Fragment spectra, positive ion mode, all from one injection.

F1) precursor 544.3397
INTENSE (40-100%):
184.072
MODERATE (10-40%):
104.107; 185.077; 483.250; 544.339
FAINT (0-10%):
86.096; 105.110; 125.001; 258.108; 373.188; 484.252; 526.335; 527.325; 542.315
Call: LPC 20:4, C28H50NO7P, [M+H]+; lysophosphatidylcholine by its class-specific fragments. Retention time: 6.9 min.

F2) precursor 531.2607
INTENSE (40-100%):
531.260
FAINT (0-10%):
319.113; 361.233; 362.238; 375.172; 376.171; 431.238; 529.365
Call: Formula only (level 4): C33H33F3N2O, [M+H]+. Retention time: 8.3 min.

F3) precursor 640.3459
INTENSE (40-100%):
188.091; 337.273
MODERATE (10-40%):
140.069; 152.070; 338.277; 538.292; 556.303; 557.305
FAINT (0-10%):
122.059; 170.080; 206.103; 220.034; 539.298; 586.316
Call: C29H55NO12P+; most likely C29H54NO12P as [M+H]+. No structure assigned. Retention time: 6.7 min.
Candidates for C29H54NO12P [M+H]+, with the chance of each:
CCCCCC=CCC=CCCCCCCCC(=O)OCC(O)COP(=O)(O)OCCNCC1(O)OCC(O)C(O)C1O: 0.44
CCCCCC=CCC=CCCCCCCCC(=O)OC(CO)COP(=O)(O)OCCNCC1(O)OCC(O)C(O)C1O: 0.27
Hexosyl LPE 18:2, CCCCCC=CCC=CCCCCCCCC(=O)OC(CO)COP(=O)(O)OCCNC1OC(CO)C(O)C(O)C1O: 0.06
something else: 0.23

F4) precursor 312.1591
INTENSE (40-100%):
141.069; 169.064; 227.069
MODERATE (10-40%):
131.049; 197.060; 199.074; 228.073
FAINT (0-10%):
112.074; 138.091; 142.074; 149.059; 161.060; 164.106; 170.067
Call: Composition C19H22NO3+; not identified further. Retention time: 6.6 min.

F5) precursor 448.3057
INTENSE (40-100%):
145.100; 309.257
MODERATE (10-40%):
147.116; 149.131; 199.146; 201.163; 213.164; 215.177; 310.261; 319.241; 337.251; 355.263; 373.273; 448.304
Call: Composition C26H42NO5+; not identified further. Class: Steroids and steroid derivatives. Retention time: 5.7 min.

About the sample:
Source: Homo sapiens
MS platform: maXis
Preparation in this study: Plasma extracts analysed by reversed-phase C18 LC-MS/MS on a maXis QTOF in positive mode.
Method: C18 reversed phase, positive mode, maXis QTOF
Material: blood plasma
Study: ONR - Human-Plasma - QTOF
Tags: human, plasma
